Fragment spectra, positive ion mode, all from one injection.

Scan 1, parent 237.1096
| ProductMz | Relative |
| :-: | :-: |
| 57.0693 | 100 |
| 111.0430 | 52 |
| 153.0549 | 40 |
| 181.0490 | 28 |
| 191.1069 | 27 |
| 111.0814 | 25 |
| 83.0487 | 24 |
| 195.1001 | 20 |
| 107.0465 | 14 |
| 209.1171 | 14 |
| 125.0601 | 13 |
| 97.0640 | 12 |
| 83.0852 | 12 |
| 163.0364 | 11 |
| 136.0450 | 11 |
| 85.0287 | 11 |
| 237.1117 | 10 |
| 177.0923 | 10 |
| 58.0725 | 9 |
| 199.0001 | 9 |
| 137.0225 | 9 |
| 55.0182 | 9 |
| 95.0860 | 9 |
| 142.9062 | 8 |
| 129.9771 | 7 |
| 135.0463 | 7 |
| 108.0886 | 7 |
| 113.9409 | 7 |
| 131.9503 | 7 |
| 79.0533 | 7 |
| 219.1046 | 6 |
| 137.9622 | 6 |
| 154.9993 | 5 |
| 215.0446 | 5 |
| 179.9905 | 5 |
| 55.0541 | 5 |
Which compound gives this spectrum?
The ion is C13H17O4+. RT 1.1 min.
Assigned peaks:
m/z 237.1117 C13H17O4+ precursor
m/z 209.1171 C12H17O3+
m/z 191.1069 C12H15O2+
m/z 181.0490 C9H9O4+
m/z 153.0549 C8H9O3+
m/z 137.0225 C7H5O3+
m/z 125.0601 C7H9O2+
m/z 111.0814 C7H11O+
m/z 97.0640 C6H9O+
m/z 95.0860 C7H11+
m/z 85.0287 C4H5O2+
m/z 83.0852 C6H11+
m/z 83.0487 C5H7O+
m/z 79.0533 C6H7+
m/z 57.0693 C4H9+
m/z 55.0541 C4H7+
m/z 55.0182 C3H3O+

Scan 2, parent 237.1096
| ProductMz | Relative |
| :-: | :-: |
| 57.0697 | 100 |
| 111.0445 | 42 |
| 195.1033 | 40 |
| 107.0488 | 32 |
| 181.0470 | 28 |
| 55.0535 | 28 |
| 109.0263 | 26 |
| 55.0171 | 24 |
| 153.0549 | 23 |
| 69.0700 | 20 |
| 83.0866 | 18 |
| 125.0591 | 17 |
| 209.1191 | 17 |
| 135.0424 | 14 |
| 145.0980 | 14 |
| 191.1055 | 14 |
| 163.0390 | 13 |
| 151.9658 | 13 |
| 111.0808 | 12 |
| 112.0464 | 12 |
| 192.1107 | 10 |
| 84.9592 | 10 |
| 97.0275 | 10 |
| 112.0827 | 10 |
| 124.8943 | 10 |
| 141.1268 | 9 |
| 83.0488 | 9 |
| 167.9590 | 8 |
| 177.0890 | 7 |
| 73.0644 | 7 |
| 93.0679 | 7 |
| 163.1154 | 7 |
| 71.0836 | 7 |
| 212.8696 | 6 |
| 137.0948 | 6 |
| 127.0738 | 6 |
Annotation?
The ion is C13H17O4+. RT 1.6 min.
Assigned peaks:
m/z 163.0390 C9H7O3+
m/z 153.0549 C8H9O3+
m/z 125.0591 C7H9O2+
m/z 111.0808 C7H11O+
m/z 111.0445 C6H7O2+
m/z 107.0488 C7H7O+
m/z 97.0275 C5H5O2+
m/z 83.0488 C5H7O+
m/z 73.0644 C4H9O+
m/z 69.0700 C5H9+
m/z 57.0697 C4H9+
m/z 55.0535 C4H7+
m/z 55.0171 C3H3O+

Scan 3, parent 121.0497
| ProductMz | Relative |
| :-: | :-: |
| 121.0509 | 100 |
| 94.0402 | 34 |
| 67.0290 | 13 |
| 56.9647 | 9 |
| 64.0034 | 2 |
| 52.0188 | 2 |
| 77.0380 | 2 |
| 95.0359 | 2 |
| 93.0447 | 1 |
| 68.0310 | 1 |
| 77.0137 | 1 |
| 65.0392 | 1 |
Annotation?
The ion is C5H5N4+. RT 1.7 min.
Assigned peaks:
m/z 121.0509 C5H5N4+ precursor
m/z 94.0402 C4H4N3+
m/z 67.0290 C3H3N2+
m/z 52.0188 C3H2N+

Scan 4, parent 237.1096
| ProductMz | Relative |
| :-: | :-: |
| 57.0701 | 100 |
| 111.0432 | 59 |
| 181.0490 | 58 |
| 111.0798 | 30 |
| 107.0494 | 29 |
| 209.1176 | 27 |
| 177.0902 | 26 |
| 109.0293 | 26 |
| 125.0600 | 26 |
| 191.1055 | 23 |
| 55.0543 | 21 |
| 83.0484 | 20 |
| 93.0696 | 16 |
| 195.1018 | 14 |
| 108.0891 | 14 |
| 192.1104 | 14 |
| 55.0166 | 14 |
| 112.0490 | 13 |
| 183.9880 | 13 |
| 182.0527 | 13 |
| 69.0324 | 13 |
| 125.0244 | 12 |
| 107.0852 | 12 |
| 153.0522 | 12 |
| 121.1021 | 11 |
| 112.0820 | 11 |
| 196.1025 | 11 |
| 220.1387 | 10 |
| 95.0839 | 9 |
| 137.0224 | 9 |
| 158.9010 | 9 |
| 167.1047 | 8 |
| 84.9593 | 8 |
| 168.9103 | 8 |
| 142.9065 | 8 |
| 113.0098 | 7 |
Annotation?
The ion is C13H17O4+. RT 1.9 min.
Assigned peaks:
m/z 209.1176 C12H17O3+
m/z 195.1018 C11H15O3+
m/z 181.0490 C9H9O4+
m/z 177.0902 C11H13O2+
m/z 125.0600 C7H9O2+
m/z 125.0244 C6H5O3+
m/z 121.1021 C9H13+
m/z 111.0798 C7H11O+
m/z 111.0432 C6H7O2+
m/z 109.0293 C6H5O2+
m/z 107.0852 C8H11+
m/z 107.0494 C7H7O+
m/z 93.0696 C7H9+
m/z 83.0484 C5H7O+
m/z 57.0701 C4H9+
m/z 55.0543 C4H7+

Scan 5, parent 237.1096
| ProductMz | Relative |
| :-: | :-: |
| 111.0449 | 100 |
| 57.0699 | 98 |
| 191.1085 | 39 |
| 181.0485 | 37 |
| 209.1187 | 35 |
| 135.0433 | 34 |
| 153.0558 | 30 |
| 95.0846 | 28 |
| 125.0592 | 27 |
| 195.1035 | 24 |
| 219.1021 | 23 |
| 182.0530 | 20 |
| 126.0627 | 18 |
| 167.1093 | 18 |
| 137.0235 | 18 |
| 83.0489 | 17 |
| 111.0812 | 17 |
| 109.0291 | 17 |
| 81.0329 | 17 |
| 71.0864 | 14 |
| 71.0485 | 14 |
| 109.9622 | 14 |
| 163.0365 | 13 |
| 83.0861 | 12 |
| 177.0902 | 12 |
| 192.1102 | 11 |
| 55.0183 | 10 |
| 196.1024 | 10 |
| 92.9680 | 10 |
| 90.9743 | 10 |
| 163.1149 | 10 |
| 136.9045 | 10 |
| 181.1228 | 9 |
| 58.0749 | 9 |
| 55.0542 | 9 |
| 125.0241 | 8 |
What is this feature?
The ion is C13H17O4+. RT 2.2 min.
Assigned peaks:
m/z 219.1021 C13H15O3+
m/z 181.1228 C11H17O2+
m/z 177.0902 C11H13O2+
m/z 137.0235 C7H5O3+
m/z 135.0433 C8H7O2+
m/z 125.0592 C7H9O2+
m/z 125.0241 C6H5O3+
m/z 111.0812 C7H11O+
m/z 111.0449 C6H7O2+
m/z 109.0291 C6H5O2+
m/z 83.0861 C6H11+
m/z 83.0489 C5H7O+
m/z 81.0329 C5H5O+
m/z 71.0864 C5H11+
m/z 71.0485 C4H7O+
m/z 57.0699 C4H9+
m/z 55.0542 C4H7+
m/z 55.0183 C3H3O+

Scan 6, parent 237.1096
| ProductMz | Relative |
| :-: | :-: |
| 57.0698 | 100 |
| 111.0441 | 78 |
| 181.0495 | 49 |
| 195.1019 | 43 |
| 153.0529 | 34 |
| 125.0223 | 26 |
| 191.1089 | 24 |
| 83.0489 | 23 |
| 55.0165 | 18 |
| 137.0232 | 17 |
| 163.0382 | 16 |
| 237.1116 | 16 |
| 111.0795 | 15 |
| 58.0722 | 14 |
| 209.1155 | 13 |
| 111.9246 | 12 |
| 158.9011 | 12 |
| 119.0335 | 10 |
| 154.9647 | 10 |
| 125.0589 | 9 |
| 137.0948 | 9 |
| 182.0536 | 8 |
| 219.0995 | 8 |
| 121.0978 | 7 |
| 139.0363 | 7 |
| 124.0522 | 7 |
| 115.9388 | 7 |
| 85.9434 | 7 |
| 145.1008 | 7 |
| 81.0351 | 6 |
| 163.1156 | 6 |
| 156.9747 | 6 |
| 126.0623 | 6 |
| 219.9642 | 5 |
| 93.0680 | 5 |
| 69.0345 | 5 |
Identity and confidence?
The ion is C13H17O4+. RT 2.4 min.
Assigned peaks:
m/z 237.1116 C13H17O4+ precursor
m/z 195.1019 C11H15O3+
m/z 181.0495 C9H9O4+
m/z 163.0382 C9H7O3+
m/z 145.1008 C11H13+
m/z 137.0232 C7H5O3+
m/z 125.0589 C7H9O2+
m/z 119.0335 C4H7O4+
m/z 111.0441 C6H7O2+
m/z 83.0489 C5H7O+
m/z 69.0345 C4H5O+
m/z 57.0698 C4H9+

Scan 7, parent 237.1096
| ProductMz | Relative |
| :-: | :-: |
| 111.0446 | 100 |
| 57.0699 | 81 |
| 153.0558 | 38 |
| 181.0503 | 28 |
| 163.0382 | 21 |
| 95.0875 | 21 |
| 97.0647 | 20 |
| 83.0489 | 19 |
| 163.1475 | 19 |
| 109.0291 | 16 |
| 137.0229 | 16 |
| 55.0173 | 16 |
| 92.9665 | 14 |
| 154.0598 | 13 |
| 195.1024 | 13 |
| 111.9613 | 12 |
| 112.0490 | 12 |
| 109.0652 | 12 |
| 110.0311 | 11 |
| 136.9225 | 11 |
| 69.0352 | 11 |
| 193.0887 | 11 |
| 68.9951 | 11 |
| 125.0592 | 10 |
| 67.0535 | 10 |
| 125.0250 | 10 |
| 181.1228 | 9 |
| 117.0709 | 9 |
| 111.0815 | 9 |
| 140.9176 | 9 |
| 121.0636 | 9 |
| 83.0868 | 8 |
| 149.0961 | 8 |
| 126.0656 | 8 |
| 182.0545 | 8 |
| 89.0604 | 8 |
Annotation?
The ion is C13H17O4+. RT 2.4 min.
Assigned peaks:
m/z 195.1024 C11H15O3+
m/z 181.1228 C11H17O2+
m/z 181.0503 C9H9O4+
m/z 163.0382 C9H7O3+
m/z 149.0961 C10H13O+
m/z 137.0229 C7H5O3+
m/z 125.0592 C7H9O2+
m/z 117.0709 C9H9+
m/z 111.0815 C7H11O+
m/z 111.0446 C6H7O2+
m/z 109.0652 C7H9O+
m/z 109.0291 C6H5O2+
m/z 97.0647 C6H9O+
m/z 89.0604 C4H9O2+
m/z 83.0489 C5H7O+
m/z 67.0535 C5H7+
m/z 57.0699 C4H9+
m/z 55.0173 C3H3O+

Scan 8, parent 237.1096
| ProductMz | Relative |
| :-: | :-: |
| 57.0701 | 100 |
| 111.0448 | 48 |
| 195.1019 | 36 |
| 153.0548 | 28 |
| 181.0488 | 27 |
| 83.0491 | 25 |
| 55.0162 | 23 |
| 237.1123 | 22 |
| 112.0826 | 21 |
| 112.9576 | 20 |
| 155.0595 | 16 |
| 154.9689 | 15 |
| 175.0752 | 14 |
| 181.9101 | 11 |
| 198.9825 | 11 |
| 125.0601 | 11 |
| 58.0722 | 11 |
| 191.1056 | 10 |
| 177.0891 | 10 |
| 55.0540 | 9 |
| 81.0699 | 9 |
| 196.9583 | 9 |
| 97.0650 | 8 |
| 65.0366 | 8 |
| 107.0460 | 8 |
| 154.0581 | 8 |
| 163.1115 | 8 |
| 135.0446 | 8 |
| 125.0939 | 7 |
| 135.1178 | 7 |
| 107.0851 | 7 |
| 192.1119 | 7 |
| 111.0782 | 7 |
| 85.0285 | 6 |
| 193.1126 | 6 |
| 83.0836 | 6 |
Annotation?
The ion is C13H17O4+. RT 2.5 min.
Assigned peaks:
m/z 237.1123 C13H17O4+ precursor
m/z 195.1019 C11H15O3+
m/z 181.0488 C9H9O4+
m/z 175.0752 C11H11O2+
m/z 163.1115 C11H15O+
m/z 153.0548 C8H9O3+
m/z 135.1178 C10H15+
m/z 135.0446 C8H7O2+
m/z 125.0601 C7H9O2+
m/z 111.0448 C6H7O2+
m/z 107.0851 C8H11+
m/z 97.0650 C6H9O+
m/z 85.0285 C4H5O2+
m/z 83.0491 C5H7O+
m/z 81.0699 C6H9+
m/z 57.0701 C4H9+
m/z 55.0540 C4H7+

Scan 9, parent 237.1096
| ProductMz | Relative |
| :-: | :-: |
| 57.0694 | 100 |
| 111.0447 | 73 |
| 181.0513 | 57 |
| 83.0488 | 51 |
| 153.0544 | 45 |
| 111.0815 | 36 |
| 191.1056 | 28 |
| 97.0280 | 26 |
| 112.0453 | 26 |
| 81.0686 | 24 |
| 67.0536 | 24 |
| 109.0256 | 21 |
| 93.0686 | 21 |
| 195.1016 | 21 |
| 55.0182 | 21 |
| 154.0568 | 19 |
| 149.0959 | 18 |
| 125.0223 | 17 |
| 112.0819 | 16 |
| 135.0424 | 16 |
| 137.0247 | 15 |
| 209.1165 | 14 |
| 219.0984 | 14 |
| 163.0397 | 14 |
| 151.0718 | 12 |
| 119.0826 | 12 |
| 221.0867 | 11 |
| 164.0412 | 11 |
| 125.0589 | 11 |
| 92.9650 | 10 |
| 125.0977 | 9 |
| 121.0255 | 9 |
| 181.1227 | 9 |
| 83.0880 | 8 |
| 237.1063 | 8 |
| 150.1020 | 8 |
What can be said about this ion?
The ion is C13H17O4+. RT 2.6 min.
Assigned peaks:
m/z 209.1165 C12H17O3+
m/z 195.1016 C11H15O3+
m/z 181.1227 C11H17O2+
m/z 163.0397 C9H7O3+
m/z 153.0544 C8H9O3+
m/z 149.0959 C10H13O+
m/z 125.0589 C7H9O2+
m/z 111.0815 C7H11O+
m/z 111.0447 C6H7O2+
m/z 97.0280 C5H5O2+
m/z 83.0488 C5H7O+
m/z 67.0536 C5H7+
m/z 57.0694 C4H9+
m/z 55.0182 C3H3O+

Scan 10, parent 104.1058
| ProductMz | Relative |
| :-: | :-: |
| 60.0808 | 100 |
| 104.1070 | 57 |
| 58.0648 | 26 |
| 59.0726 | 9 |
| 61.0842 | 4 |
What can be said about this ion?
[M]+ of C5H14NO: Choline, C[N+](C)(C)CCO. Likely class: Organonitrogen compounds. RT 2.7 min.
Assigned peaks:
m/z 104.1070 C5H14NO+ precursor
m/z 60.0808 C3H10N+ protonated trimethylamine
m/z 58.0648 C3H8N+ dimethyliminium
Possible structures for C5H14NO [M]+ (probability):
Choline, C[N+](C)(C)CCO: 0.93
something else: 0.07

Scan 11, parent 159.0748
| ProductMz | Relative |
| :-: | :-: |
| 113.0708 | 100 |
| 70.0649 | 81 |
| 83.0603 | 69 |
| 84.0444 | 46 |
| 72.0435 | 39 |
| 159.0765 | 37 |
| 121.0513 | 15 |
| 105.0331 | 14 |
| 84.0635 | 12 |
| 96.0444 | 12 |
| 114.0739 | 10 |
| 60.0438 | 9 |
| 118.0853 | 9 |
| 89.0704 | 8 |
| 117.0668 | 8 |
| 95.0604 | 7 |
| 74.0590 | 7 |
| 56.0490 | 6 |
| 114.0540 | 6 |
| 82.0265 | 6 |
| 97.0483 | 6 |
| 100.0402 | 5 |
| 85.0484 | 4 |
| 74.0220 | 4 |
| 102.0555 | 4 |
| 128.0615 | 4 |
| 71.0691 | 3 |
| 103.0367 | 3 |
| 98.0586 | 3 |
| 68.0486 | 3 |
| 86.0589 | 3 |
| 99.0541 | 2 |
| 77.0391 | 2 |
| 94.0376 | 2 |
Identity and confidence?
Formula C6H10N2O3, ion [M+H]+. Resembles 5-hydroxyectoine (CC1=NC(C(=O)O)C(O)CN1) but not peak for peak; possibly an isomer. RT 2.8 min.
Assigned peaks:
m/z 159.0765 C6H11N2O3+ precursor
m/z 117.0668 C4H9N2O2+
m/z 113.0708 C5H9N2O+
m/z 100.0402 C4H6NO2+
m/z 96.0444 C5H6NO+
m/z 95.0604 C5H7N2+
m/z 89.0704 C3H9N2O+
m/z 84.0444 C4H6NO+
m/z 83.0603 C4H7N2+
m/z 72.0435 C3H6NO+
m/z 60.0438 C2H6NO+
m/z 56.0490 C3H6N+

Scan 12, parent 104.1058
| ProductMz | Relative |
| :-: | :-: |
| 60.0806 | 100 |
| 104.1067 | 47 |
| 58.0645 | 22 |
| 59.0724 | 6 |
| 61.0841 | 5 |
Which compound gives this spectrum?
[M]+ of C5H14NO: Choline, C[N+](C)(C)CCO. RT 2.8 min.
Assigned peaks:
m/z 104.1067 C5H14NO+ precursor
m/z 60.0806 C3H10N+ protonated trimethylamine
m/z 58.0645 C3H8N+ dimethyliminium
Possible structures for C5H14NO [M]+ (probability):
Choline, C[N+](C)(C)CCO: 0.92
something else: 0.08

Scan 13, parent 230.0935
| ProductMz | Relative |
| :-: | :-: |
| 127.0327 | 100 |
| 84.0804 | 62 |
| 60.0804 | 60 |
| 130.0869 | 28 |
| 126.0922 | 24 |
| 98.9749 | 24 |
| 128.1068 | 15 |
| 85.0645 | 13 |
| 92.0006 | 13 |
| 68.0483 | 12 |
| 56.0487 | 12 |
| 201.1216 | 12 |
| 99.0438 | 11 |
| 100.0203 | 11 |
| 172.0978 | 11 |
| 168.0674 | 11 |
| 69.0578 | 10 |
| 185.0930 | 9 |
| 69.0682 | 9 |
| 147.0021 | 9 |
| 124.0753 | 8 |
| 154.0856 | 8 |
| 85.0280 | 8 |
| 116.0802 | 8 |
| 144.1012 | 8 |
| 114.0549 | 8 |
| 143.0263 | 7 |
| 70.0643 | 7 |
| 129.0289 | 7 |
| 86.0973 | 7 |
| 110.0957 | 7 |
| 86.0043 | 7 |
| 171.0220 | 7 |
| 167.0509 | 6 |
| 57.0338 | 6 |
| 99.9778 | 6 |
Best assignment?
The ion is C9H16N3O2S+. Likely class: Carboxylic acids and derivatives. RT 3.0 min.
Assigned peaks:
m/z 171.0220 C6H7N2O2S+
m/z 154.0856 C8H12NO2+
m/z 144.1012 C7H14NO2+
m/z 130.0869 C6H12NO2+
m/z 128.1068 C7H14NO+
m/z 127.0327 C5H7N2S+
m/z 126.0922 C7H12NO+
m/z 124.0753 C7H10NO+
m/z 114.0549 C5H8NO2+
m/z 110.0957 C7H12N+
m/z 99.0438 C5H7O2+
m/z 92.0006 C4N2O+•
m/z 86.0973 C5H12N+
m/z 85.0645 C5H9O+
m/z 85.0280 C4H5O2+
m/z 84.0804 C5H10N+
m/z 70.0643 C4H8N+
m/z 60.0804 C3H10N+
m/z 57.0338 C3H5O+
m/z 56.0487 C3H6N+

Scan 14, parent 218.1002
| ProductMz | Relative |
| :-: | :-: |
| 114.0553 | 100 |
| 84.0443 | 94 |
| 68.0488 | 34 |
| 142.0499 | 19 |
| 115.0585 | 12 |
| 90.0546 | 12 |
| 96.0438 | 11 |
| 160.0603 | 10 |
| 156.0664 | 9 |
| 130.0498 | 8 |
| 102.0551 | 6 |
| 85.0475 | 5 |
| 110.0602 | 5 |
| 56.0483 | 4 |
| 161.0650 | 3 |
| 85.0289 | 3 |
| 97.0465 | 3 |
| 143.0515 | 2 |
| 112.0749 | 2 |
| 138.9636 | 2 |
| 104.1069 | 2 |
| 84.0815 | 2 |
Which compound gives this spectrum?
C9H16NO5+; most likely C9H15NO5 as [M+H]+. No structure assigned. Likely class: Carboxylic acids and derivatives. RT 3.1 min.
Assigned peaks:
m/z 160.0603 C6H10NO4+
m/z 156.0664 C7H10NO3+
m/z 142.0499 C6H8NO3+
m/z 130.0498 C5H8NO3+
m/z 114.0553 C5H8NO2+
m/z 110.0602 C6H8NO+
m/z 102.0551 C4H8NO2+
m/z 96.0438 C5H6NO+
m/z 90.0546 C3H8NO2+
m/z 84.0443 C4H6NO+
m/z 68.0488 C4H6N+
Possible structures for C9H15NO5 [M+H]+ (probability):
CC(=O)CCNC(CCC(=O)O)C(=O)O (in silico): 0.18
something else: 0.82

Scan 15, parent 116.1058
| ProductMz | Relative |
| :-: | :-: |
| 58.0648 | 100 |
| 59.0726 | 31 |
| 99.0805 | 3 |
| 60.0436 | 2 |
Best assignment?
The ion is C6H14NO+. RT 3.4 min.
Assigned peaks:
m/z 58.0648 C3H8N+

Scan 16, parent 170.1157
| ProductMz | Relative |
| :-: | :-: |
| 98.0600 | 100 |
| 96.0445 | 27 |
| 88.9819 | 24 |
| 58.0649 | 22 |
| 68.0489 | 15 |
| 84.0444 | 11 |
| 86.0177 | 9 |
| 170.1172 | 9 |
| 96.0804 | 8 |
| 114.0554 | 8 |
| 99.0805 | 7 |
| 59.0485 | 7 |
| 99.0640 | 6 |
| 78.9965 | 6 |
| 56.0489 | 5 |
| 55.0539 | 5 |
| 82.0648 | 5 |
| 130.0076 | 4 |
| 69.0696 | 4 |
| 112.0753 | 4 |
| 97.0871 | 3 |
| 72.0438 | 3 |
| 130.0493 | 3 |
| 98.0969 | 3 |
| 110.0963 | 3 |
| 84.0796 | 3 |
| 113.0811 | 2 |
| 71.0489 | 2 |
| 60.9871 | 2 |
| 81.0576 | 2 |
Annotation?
The ion is C9H16NO2+. RT 3.9 min.
Assigned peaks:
m/z 170.1172 C9H16NO2+ precursor
m/z 114.0554 C5H8NO2+
m/z 99.0805 C6H11O+
m/z 98.0600 C5H8NO+
m/z 96.0804 C6H10N+
m/z 96.0445 C5H6NO+
m/z 84.0444 C4H6NO+
m/z 82.0648 C5H8N+
m/z 68.0489 C4H6N+
m/z 59.0485 C3H7O+
m/z 58.0649 C3H8N+
m/z 56.0489 C3H6N+
m/z 55.0539 C4H7+

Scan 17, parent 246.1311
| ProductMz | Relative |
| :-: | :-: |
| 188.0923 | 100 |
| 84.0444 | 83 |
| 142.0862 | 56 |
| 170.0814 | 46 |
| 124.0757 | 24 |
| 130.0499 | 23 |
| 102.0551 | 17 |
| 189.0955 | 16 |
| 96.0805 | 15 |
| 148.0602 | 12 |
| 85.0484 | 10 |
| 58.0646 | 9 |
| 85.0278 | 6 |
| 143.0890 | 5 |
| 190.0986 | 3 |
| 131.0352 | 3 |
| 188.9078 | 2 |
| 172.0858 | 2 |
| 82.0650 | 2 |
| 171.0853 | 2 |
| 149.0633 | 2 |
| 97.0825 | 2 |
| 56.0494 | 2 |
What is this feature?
C11H20NO5+; most likely C11H19NO5 as [M+H]+. No structure assigned. Likely class: Carboxylic acids and derivatives. RT 4.0 min.
Assigned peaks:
m/z 188.0923 C8H14NO4+
m/z 170.0814 C8H12NO3+
m/z 148.0602 C5H10NO4+
m/z 142.0862 C7H12NO2+
m/z 130.0499 C5H8NO3+
m/z 124.0757 C7H10NO+
m/z 102.0551 C4H8NO2+
m/z 96.0805 C6H10N+
m/z 85.0278 C4H5O2+
m/z 84.0444 C4H6NO+
m/z 58.0646 C3H8N+
Possible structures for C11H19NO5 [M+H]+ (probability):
CC(=O)CC(C)(C)NC(CCC(=O)O)C(=O)O (in silico): 0.19
CCC(CC(C)=O)NC(CCC(=O)O)C(=O)O (in silico): 0.03
something else: 0.78

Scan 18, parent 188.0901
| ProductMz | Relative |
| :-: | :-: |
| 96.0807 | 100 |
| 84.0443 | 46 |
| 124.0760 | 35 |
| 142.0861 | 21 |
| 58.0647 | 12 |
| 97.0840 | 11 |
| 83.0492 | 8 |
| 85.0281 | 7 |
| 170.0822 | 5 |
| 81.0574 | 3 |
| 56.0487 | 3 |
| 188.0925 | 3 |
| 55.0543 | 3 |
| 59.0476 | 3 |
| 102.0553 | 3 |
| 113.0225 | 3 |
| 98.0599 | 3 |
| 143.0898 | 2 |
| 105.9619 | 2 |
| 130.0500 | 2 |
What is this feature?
The ion is C8H14NO4+. Likely class: Carboxylic acids and derivatives. RT 4.0 min.
Assigned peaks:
m/z 188.0925 C8H14NO4+ precursor
m/z 170.0822 C8H12NO3+
m/z 142.0861 C7H12NO2+
m/z 124.0760 C7H10NO+
m/z 96.0807 C6H10N+
m/z 85.0281 C4H5O2+
m/z 84.0443 C4H6NO+
m/z 83.0492 C5H7O+
m/z 58.0647 C3H8N+

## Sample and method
Source: Streptomyces sp.
Preparation in this study: Extracts of broth and mycelium from cultures in medium A and GYM, some with XAD resin; Agilent 6550 Q-TOF LC-MS; data converted to mzXML.
Material: mycelium
Medium: GYM
Strain: CBMAI 2043
Study: Endophytic Streptomyces sp. CBMAI 2043
MassIVE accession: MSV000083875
